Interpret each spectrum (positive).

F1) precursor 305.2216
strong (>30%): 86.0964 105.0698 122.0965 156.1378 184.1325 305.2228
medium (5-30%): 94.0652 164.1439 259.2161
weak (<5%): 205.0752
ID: Likely formula C18H28N2O2 ([M+H]+, ion C18H29N2O2+). Likely class: Carboxylic acids and derivatives. tR 9.7 min.
Chance of each structure for C18H28N2O2 [M+H]+: 2-(butanoylamino)-4-methyl-N-(2-phenylethyl)pentanamide, CCCC(=O)NC(CC(C)C)C(=O)NCCc1ccccc1: 0.13 | CCCC(=O)NC(C(=O)NCCc1ccccc1)C(C)CC (in silico): 0.04 | other: 0.83
Peaks: 305.2228 C18H29N2O2+ (precursor) | 259.2161 C17H27N2+ loss of CH2O2 | 184.1325 C10H18NO2+ loss of C8H11N | 164.1439 C11H18N+ loss of C7H11NO2 | 156.1378 C9H18NO+ loss of C9H11NO | 122.0965 C8H12N+ loss of C10H17NO2 | 105.0698 C8H9+ | 94.0652 C6H8N+ | 86.0964 C5H12N+

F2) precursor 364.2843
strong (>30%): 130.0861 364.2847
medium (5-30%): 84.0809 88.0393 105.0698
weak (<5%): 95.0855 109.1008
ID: Ion formula C22H38NO3+; adduct and structure open. tR 9.7 min.
Peaks: 364.2847 C22H38NO3+ (precursor) | 130.0861 C6H12NO2+ | 105.0698 C8H9+ | 95.0855 C7H11+ | 88.0393 C3H6NO2+ | 84.0809 C5H10N+

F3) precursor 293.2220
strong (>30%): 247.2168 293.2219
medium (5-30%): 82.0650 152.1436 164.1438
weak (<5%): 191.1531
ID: Ion formula C17H29N2O2+; adduct and structure open. tR 9.7 min.
Peaks: 293.2219 C17H29N2O2+ (precursor) | 247.2168 C16H27N2+ loss of CH2O2 | 191.1531 C12H19N2+ loss of C5H10O2 | 164.1438 C11H18N+ loss of C6H11NO2 | 152.1436 C10H18N+ loss of C7H11NO2 | 82.0650 C5H8N+

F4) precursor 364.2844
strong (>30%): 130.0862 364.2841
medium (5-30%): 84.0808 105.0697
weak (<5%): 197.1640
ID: Ion formula C22H38NO3+; adduct and structure open. tR 9.7 min.
Peaks: 364.2841 C22H38NO3+ (precursor) | 130.0862 C6H12NO2+ | 105.0697 C8H9+ | 84.0808 C5H10N+

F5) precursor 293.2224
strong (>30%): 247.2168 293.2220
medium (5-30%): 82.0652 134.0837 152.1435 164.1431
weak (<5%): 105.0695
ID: Ion formula C17H29N2O2+; adduct and structure open. tR 9.8 min.
Peaks: 293.2220 C17H29N2O2+ (precursor) | 247.2168 C16H27N2+ loss of CH2O2 | 164.1431 C11H18N+ loss of C6H11NO2 | 152.1435 C10H18N+ loss of C7H11NO2 | 134.0837 C8H10N2+• | 105.0695 C8H9+ loss of C9H20N2O2 | 82.0652 C5H8N+

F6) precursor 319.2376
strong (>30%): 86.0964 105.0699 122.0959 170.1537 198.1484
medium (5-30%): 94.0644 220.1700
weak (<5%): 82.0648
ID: Likely formula C19H30N2O2 ([M+H]+, ion C19H31N2O2+). tR 9.8 min.
Peaks: 220.1700 C14H22NO+ loss of C5H9NO | 198.1484 C11H20NO2+ loss of C8H11N | 170.1537 C10H20NO+ loss of C9H11NO | 122.0959 C8H12N+ loss of C11H19NO2 | 105.0699 C8H9+ | 94.0644 C6H8N+ | 86.0964 C5H12N+ | 82.0648 C5H8N+

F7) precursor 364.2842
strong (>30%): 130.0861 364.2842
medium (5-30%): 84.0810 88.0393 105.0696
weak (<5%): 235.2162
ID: Ion formula C22H38NO3+; adduct and structure open. tR 9.8 min.
Peaks: 364.2842 C22H38NO3+ (precursor) | 130.0861 C6H12NO2+ | 105.0696 C8H9+ | 88.0393 C3H6NO2+ | 84.0810 C5H10N+

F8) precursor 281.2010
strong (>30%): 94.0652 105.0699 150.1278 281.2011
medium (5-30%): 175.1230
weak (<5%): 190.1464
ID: Likely formula C19H24N2 ([M+H]+, ion C19H25N2+). tR 9.8 min.
Peaks: 281.2011 C19H25N2+ (precursor) | 175.1230 C11H15N2+ loss of C8H10 | 150.1278 C10H16N+ loss of C9H9N | 105.0699 C8H9+ loss of C11H16N2 | 94.0652 C6H8N+ loss of C13H17N

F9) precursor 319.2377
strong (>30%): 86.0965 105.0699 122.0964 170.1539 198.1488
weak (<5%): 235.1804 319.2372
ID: Likely formula C19H30N2O2 ([M+H]+, ion C19H31N2O2+). tR 9.8 min.
Peaks: 319.2372 C19H31N2O2+ (precursor) | 198.1488 C11H20NO2+ loss of C8H11N | 170.1539 C10H20NO+ loss of C9H11NO | 122.0964 C8H12N+ loss of C11H19NO2 | 105.0699 C8H9+ | 86.0965 C5H12N+

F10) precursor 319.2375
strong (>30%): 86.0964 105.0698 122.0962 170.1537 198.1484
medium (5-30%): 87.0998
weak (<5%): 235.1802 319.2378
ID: Ion formula C19H31N2O2+; adduct and structure open. tR 9.8 min.
Peaks: 319.2378 C19H31N2O2+ (precursor) | 198.1484 C11H20NO2+ loss of C8H11N | 170.1537 C10H20NO+ loss of C9H11NO | 122.0962 C8H12N+ loss of C11H19NO2 | 105.0698 C8H9+ | 86.0964 C5H12N+

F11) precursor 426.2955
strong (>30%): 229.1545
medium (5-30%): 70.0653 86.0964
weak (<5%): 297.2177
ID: Likely formula C22H39N3O5 ([M+H]+, ion C22H40N3O5+). tR 9.9 min.
Peaks: 229.1545 C11H21N2O3+ loss of C11H19NO2 | 86.0964 C5H12N+ | 70.0653 C4H8N+

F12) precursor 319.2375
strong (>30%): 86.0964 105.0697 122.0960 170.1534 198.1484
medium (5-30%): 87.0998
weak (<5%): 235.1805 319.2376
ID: Ion formula C19H31N2O2+; adduct and structure open. tR 9.9 min.
Peaks: 319.2376 C19H31N2O2+ (precursor) | 198.1484 C11H20NO2+ loss of C8H11N | 170.1534 C10H20NO+ loss of C9H11NO | 122.0960 C8H12N+ loss of C11H19NO2 | 105.0697 C8H9+ | 86.0964 C5H12N+

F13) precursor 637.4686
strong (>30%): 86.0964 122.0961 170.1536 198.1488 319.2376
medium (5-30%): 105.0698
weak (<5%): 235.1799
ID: Ion formula C38H61N4O4+; adduct and structure open. tR 9.9 min.
Peaks: 319.2376 C19H31N2O2+ | 198.1488 C11H20NO2+ | 170.1536 C10H20NO+ | 122.0961 C8H12N+ | 105.0698 C8H9+ | 86.0964 C5H12N+

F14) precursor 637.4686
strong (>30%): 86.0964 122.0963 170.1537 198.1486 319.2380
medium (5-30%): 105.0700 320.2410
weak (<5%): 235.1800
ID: Ion formula C38H61N4O4+; adduct and structure open. tR 9.9 min.
Peaks: 319.2380 C19H31N2O2+ | 198.1486 C11H20NO2+ | 170.1537 C10H20NO+ | 122.0963 C8H12N+ | 105.0700 C8H9+ | 86.0964 C5H12N+

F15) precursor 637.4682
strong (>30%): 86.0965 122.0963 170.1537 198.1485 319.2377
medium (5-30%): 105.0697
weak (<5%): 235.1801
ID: Ion formula C38H61N4O4+; adduct and structure open. tR 9.9 min.
Peaks: 319.2377 C19H31N2O2+ | 235.1801 C14H23N2O+ | 198.1485 C11H20NO2+ | 170.1537 C10H20NO+ | 122.0963 C8H12N+ | 105.0697 C8H9+ | 86.0965 C5H12N+

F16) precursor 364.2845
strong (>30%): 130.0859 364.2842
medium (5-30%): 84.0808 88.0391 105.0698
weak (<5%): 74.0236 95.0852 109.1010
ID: Ion formula C22H38NO3+; adduct and structure open. tR 10.0 min.
Peaks: 364.2842 C22H38NO3+ (precursor) | 130.0859 C6H12NO2+ | 105.0698 C8H9+ | 88.0391 C3H6NO2+ | 84.0808 C5H10N+

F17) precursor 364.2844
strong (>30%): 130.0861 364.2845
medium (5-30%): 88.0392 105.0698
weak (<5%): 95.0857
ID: Ion formula C22H38NO3+; adduct and structure open. tR 10.0 min.
Peaks: 364.2845 C22H38NO3+ (precursor) | 130.0861 C6H12NO2+ | 105.0698 C8H9+ | 88.0392 C3H6NO2+

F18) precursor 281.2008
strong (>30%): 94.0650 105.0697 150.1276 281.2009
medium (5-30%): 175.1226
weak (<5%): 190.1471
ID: Likely formula C19H24N2 ([M+H]+, ion C19H25N2+). tR 10.0 min.
Peaks: 281.2009 C19H25N2+ (precursor) | 175.1226 C11H15N2+ loss of C8H10 | 150.1276 C10H16N+ loss of C9H9N | 105.0697 C8H9+ loss of C11H16N2 | 94.0650 C6H8N+ loss of C13H17N

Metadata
Sample origin: Pseudoalteromonas
Mass spectrometer: impact II
Medium: agar
Strain: DL2-2.2
Extract: Wet
Data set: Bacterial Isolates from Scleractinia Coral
